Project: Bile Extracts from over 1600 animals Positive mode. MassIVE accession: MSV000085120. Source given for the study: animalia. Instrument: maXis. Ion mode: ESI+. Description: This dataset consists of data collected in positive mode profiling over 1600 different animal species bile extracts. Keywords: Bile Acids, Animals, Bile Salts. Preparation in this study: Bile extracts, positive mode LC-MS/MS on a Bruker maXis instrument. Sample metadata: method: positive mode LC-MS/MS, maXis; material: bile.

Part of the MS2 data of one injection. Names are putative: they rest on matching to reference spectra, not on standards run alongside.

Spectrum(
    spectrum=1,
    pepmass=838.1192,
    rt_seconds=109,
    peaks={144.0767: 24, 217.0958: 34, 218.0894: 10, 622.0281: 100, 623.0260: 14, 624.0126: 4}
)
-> Unassigned.

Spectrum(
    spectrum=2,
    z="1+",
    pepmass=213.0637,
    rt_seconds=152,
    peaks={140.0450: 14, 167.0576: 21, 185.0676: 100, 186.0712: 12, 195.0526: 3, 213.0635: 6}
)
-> Fragments: 185.0676 C11H9N2O+, 167.0576 C11H7N2+. Likely formula C12H8N2O2 ([M+H]+, ion C12H9N2O2+). Estimated probability 1.00.
Structure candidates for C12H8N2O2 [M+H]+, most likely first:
- 9H-pyrido[3,4-b]indole-3-carboxylic acid, O=C(O)c1cc2c(cn1)[nH]c1ccccc12: 0.24
- 1,6-Phenazinediol, O=c1cccc2[nH]c3c(O)cccc3nc1-2: 0.05
- none of these: 0.71

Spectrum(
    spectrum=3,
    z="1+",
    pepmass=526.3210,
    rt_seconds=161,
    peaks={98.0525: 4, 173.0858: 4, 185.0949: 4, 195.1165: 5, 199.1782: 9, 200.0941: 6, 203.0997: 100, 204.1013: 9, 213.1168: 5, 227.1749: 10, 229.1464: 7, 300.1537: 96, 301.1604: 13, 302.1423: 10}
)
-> Fragments: 301.1604 C15H25O6+, 300.1537 C13H22N3O5+, 203.0997 C8H15N2O4+. Likely formula C25H43N5O7 ([M+H]+, ion C25H44N5O7+). Likely class: Polypeptides. Estimated probability 0.95.
Structure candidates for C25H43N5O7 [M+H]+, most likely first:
- CCC(C)C(NC(=O)C(N)CC(C)C)C(=O)N1CCCC1C(=O)N1CCCC1C(=O)NC(CO)C(=O)O (in silico): 0.05
- CC(C)CC(N)C(=O)NC(CC(C)C)C(=O)N1CCCC1C(=O)N1CCCC1C(=O)NC(CO)C(=O)O (in silico): 0.03
- CCC(C)C(N)C(=O)NC(C(=O)N1CCCC1C(=O)N1CCCC1C(=O)NC(CO)C(=O)O)C(C)CC (in silico): 0.03
- none of these: 0.89

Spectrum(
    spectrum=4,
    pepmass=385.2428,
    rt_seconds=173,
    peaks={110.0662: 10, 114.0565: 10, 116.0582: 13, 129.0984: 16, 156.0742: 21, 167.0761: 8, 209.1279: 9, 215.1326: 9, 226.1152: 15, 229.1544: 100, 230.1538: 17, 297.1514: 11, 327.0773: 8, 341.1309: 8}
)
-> No confident match or formula.

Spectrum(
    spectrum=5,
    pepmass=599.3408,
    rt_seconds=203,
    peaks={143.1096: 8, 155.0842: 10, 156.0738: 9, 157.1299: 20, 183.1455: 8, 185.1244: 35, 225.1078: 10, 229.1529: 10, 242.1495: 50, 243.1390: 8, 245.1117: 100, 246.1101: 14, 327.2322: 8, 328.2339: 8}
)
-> Not annotated.

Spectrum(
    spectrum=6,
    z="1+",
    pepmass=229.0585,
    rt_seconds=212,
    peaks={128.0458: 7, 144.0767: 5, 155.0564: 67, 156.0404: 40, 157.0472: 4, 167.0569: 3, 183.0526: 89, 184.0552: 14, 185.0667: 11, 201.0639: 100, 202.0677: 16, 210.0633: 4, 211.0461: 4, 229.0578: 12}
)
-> Fragment formulas: 201.0639 C11H9N2O2+, 183.0526 C11H7N2O+. Likely formula C12H8N2O3 ([M+H]+, ion C12H9N2O3+). Estimated probability 0.99.
Structure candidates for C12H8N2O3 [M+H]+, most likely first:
- 4-oxo-1,5-dihydropyrido[3,2-b]indole-2-carboxylic acid, O=C(O)c1cc(=O)c2[nH]c3ccccc3c2[nH]1: 0.03
- 5-oxo-2,9-dihydropyrido[3,4-b]indole-3-carboxylic acid, O=C(O)c1cc2c(c[nH]1)[nH]c1cccc(=O)c12: 0.03
- 8-hydroxy-9H-pyrido[3,4-b]indole-3-carboxylic acid, O=C(O)c1cc2c(cn1)[nH]c1c(O)cccc12: 0.03
- 6-Hydroxy-beta-carboline-1-carboxylic acid, O=C(O)c1nccc2c1[nH]c1ccc(O)cc12: 0.03
- none of these: 0.88

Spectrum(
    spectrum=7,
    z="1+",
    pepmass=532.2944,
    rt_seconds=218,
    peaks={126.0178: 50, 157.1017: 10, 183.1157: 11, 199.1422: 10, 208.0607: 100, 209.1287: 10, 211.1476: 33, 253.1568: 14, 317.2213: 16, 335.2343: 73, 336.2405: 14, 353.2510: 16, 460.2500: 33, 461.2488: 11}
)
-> Fragments: 461.2488 C23H41O7S+, 460.2500 C26H38NO4S+, 317.2213 C24H29+, 126.0178 C5H4NO3+. Likely formula C26H45NO8S ([M+H]+, ion C26H46NO8S+). Estimated probability 0.97.

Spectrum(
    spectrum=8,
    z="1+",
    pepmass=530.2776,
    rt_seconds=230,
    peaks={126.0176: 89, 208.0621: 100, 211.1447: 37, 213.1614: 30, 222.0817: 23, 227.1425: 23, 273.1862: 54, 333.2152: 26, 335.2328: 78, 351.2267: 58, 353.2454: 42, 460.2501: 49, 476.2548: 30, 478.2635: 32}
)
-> Peaks explained: 208.0621 C7H14NO4S+, 126.0176 C5H4NO3+. The ion is C26H44NO8S+. Likely class: Steroids and steroid derivatives. Estimated probability 0.96.
Structure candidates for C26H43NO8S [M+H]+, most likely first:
- CC(C=CC(=O)NCCS(=O)(=O)O)C1CCC2C3C(O)C(O)C4CC(O)CCC4(C)C3CC(O)C12C: 0.12
- CC(CCC(=O)NCCS(=O)(=O)O)C1CCC2C3C(OO)C=C4CC(O)CCC4(C)C3CC(O)C12C (in silico): 0.03
- none of these: 0.85

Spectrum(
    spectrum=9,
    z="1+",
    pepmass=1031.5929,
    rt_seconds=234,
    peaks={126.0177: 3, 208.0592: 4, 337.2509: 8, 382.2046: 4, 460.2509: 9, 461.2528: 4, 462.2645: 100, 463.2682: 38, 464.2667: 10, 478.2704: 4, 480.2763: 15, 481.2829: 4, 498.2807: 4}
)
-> The ion is C52H91N2O14S2+. Estimated probability 1.00.
Structure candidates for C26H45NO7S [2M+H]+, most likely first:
- Taurocholic acid, CC(CCC(=O)NCCS(=O)(=O)O)C1CCC2C3C(O)CC4CC(O)CCC4(C)C3CC(O)C12C: 0.30
- CC1CC(O)CC2CC(O)C3C(CC(O)C4(C)C(C(C)CCC(=O)NCCS(=O)(=O)O)CCC34)C12: 0.03
- none of these: 0.67

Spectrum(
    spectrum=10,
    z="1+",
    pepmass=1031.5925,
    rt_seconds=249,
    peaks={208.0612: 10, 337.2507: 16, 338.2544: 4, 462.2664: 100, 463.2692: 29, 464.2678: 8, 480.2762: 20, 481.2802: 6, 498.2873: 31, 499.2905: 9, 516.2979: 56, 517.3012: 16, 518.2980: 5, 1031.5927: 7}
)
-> The ion is C52H91N2O14S2+. Estimated probability 1.00.

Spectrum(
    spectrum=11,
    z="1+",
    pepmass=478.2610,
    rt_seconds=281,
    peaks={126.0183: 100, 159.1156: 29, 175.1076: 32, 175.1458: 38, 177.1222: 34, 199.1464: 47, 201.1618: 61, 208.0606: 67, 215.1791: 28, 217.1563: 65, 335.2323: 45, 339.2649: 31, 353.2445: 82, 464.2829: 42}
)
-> Assigned ions: 335.2323 C24H31O+, 217.1563 C15H21O+, 201.1618 C15H21+, 199.1464 C15H19+, 175.1458 C13H19+, 126.0183 C5H4NO3+. The ion is C26H40NO5S+. Estimated probability 0.94.

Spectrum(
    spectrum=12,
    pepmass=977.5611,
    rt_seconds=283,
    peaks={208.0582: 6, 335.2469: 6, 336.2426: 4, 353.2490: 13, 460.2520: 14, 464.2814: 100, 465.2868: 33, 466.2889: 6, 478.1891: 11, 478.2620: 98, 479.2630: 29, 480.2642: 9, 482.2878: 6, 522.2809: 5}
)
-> No annotation.

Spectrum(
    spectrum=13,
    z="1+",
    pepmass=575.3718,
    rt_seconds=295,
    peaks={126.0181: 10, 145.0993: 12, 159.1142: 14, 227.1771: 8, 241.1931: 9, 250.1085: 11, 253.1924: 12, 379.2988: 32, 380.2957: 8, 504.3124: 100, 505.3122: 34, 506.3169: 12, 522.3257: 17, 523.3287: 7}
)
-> Likely formula C29H51NO7S ([M+NH4]+, ion C29H55N2O7S+). Estimated probability 0.97.
Structure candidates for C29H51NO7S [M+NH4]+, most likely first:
- CC(CCCC(C)C1CCC2C3C(O)CC4CC(O)CCC4(C)C3CC(O)C12C)C(=O)NCCS(=O)(=O)O: 0.47
- none of these: 0.53

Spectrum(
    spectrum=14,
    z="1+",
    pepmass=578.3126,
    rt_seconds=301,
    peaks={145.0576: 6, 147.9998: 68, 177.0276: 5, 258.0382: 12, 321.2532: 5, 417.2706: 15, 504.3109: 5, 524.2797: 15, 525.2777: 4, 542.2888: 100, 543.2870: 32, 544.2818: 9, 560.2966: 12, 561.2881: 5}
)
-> Likely formula C29H49NO7S ([M+Na]+, ion C29H49NNaO7S+). Likely class: Steroids and steroid derivatives. Estimated probability 0.95.

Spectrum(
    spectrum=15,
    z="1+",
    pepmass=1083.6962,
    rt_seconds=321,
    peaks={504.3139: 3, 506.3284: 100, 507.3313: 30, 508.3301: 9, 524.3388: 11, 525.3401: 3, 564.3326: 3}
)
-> The ion is C58H103N2O12S2+. Estimated probability 0.94.
Structure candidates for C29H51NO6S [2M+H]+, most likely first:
- 3alpha,7alpha-dihydroxy-5beta-cholestan-26-oyl taurine, CC(CCCC(C)C1CCC2C3C(O)CC4CC(O)CCC4(C)C3CCC12C)C(=O)NCCS(=O)(=O)O: 0.30
- none of these: 0.70

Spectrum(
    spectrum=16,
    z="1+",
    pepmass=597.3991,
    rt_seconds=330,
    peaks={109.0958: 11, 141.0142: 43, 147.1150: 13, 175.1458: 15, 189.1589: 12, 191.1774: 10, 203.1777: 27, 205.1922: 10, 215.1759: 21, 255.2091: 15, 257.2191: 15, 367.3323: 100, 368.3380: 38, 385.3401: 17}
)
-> Main product ions: 385.3401 C27H45O+, 367.3323 C27H43+, 255.2091 C19H27+, 215.1759 C16H23+, 203.1777 C15H23+, 175.1458 C13H19+. Likely formula C33H56O9 ([M+H]+, ion C33H57O9+). Estimated probability 0.95.

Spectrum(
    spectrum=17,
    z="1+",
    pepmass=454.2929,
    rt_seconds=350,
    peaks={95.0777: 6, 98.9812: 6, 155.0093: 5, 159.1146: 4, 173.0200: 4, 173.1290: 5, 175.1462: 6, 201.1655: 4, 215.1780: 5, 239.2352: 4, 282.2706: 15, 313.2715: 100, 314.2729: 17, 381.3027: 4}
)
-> lysophosphatidylethanolamine; LPE 16:0; C21H44NO7P; [M+H]+. Branching and the place of the chain on the backbone are not determined.

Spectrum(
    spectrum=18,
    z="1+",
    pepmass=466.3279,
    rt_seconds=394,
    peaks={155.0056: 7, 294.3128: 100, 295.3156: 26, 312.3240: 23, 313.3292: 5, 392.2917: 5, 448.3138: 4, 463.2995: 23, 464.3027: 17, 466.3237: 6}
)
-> Likely formula C23H48NO6P ([M+H]+, ion C23H49NO6P+). Likely class: Glycerophospholipids. Estimated probability 0.96.
Structure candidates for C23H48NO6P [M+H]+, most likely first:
- CCCCCCCCC=CCCCCCCCCNCCOP(=O)(O)OCC(O)CO (in silico): 0.09
- none of these: 0.91

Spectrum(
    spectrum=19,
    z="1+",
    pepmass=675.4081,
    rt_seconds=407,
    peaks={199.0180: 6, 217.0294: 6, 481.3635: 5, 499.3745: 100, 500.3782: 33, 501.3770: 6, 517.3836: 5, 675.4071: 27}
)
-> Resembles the [M+Na]+ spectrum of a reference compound (CC(CCC(=O)O)C1CCC2C3CCC4CC(OC5OC(C(=O)O)C(O)C(O)C5O)CCC4(C)C3CC(O)C12C, m/z 591.3140); the precursor differs by +C6H12. Likely C36H60O10, observed as [M+Na]+.

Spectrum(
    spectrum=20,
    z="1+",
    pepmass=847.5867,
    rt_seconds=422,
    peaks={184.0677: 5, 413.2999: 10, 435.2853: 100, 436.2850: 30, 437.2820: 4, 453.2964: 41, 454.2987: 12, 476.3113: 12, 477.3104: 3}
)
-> The ion is C54H80NaO6+. Estimated probability 0.98.

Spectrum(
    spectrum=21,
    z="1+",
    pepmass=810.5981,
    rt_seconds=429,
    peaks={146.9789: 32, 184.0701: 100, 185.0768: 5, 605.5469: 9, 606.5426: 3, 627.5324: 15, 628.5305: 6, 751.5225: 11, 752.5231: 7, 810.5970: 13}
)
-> Peaks explained: 751.5225 C41H77NaO8P+, 185.0768 C7H14NaO4+, 146.9789 C2H5NaO4P+. The ion is C44H86NNaO8P+. Estimated probability 0.95.

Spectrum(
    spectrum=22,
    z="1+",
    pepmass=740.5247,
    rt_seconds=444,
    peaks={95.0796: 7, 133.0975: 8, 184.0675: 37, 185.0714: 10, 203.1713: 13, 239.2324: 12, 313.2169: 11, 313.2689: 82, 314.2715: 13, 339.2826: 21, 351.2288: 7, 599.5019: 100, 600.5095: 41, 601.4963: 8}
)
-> Main product ions: 599.5019 C39H67O4+, 339.2826 C21H39O3+, 313.2689 C19H37O3+, 239.2324 C16H31O+. The ion is C41H75NO8P+. Estimated probability 1.00.

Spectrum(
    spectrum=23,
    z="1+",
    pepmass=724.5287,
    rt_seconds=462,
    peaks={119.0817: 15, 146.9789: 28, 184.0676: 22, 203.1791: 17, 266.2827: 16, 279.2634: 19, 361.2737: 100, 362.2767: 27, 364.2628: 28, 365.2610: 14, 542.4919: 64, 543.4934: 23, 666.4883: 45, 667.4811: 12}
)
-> The ion is C41H75NO7P+. Likely class: Glycerophospholipids. Estimated probability 0.94.

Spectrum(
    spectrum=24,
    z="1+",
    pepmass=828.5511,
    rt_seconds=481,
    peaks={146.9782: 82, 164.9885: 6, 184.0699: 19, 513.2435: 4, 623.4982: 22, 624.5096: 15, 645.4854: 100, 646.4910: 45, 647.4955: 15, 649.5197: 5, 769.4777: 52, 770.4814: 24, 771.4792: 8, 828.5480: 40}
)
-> Main product ions: 771.4792 C43H73NaO8P+, 769.4777 C43H71NaO8P+. The ion is C46H80NNaO8P+. Estimated probability 0.98.

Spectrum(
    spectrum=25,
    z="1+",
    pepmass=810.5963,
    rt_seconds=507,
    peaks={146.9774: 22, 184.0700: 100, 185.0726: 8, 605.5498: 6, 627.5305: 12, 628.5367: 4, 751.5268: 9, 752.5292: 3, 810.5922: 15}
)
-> The ion is C44H86NNaO8P+. Estimated probability 0.95.

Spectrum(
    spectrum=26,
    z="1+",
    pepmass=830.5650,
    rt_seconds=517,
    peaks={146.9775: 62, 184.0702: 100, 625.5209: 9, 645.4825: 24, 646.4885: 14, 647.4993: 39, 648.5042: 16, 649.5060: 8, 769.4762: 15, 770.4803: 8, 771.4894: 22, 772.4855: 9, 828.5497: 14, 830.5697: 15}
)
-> Fragment formulas: 772.4855 C42H72NNaO8P+, 771.4894 C43H73NaO8P+. The ion is C46H82NNaO8P+. Likely class: Glycerophospholipids. Estimated probability 0.94.

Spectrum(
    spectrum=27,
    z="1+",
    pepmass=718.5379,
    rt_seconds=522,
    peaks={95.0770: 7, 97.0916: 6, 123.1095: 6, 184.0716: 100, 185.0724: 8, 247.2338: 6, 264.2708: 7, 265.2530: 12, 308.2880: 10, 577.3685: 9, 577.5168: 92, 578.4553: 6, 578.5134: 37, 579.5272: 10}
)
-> Peaks explained: 577.5168 C37H69O4+, 184.0716 C5H15NO4P+. The ion is C39H77NO8P+. Likely class: Glycerophospholipids. Estimated probability 1.00.

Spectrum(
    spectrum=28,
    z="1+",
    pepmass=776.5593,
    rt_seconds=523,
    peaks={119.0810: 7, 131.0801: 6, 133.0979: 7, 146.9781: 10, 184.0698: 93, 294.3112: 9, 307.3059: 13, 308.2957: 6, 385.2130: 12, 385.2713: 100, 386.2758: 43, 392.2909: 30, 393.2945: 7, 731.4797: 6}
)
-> Main product ions: 294.3112 C20H40N+, 184.0698 C5H15NO4P+. The ion is C45H79NO7P+. Estimated probability 1.00.

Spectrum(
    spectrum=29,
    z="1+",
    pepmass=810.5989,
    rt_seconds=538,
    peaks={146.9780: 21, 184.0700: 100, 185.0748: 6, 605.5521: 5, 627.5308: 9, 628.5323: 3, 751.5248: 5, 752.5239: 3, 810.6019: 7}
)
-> The ion is C44H86NNaO8P+. Estimated probability 0.95.

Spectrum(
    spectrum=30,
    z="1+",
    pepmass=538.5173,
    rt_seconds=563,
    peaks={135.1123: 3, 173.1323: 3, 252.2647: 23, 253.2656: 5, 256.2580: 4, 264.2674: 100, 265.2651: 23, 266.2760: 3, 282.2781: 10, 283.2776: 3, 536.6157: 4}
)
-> Peaks explained: 264.2674 C18H34N+, 252.2647 C17H34N+. Head-group and chain ions give ceramide: Cer 18:1;O2/16:0, C34H67NO3, [M+H]+.

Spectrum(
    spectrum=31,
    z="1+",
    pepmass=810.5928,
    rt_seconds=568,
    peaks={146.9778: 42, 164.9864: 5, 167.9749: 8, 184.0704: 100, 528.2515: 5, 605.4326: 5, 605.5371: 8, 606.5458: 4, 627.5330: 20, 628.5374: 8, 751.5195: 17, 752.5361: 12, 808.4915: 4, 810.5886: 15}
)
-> The ion is C44H86NNaO8P+. Likely class: Glycerophospholipids. Estimated probability 0.95.

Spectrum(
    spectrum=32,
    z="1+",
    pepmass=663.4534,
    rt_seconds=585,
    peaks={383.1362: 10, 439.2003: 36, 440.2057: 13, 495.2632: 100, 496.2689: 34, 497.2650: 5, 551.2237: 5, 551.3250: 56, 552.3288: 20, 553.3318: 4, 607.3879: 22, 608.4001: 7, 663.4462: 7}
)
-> Neutral losses: C4H8 (butene) to 607.3879. Neutral formula C42H63O4P ([M+H]+); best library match Tris(2,4-di-tert-butylphenyl)phosphate, SMILES CC(C)(C)c1ccc(OP(=O)(Oc2ccc(C(C)(C)C)cc2C(C)(C)C)Oc2ccc(C(C)(C)C)cc2C(C)(C)C)c(C(C)(C)C)c1.

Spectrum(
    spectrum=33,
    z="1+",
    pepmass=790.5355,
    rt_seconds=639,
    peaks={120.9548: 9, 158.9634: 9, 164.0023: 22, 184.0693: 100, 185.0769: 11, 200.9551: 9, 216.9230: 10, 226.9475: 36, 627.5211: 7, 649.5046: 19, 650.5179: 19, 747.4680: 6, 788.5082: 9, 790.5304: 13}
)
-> Fragments: 650.5179 C39H73NO4P+, 185.0769 C9H13O4+, 184.0693 C5H15NO4P+. Best ion formula, uncertain: C45H77NO8P+. Likely class: Glycerophospholipids. Estimated probability 0.76.

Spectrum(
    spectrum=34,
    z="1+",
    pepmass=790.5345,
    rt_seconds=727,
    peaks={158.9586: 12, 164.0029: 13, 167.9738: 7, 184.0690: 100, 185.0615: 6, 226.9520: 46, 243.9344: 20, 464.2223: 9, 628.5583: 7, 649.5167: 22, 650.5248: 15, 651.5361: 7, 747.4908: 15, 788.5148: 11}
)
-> Best ion formula, uncertain: C45H77NO8P+. Estimated probability 0.76.

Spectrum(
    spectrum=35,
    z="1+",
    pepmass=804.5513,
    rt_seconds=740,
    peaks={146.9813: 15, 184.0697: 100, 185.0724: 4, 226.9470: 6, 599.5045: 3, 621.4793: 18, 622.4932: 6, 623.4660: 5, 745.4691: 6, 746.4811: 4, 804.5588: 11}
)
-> Main product ions: 745.4691 C43H70O8P+, 184.0697 C5H15NO4P+, 146.9813 C4H4O4P+. Lipid PC 38:7 (C46H78NO8P, [M+H]+); chains and positions are not fixed. Estimated probability 0.91.
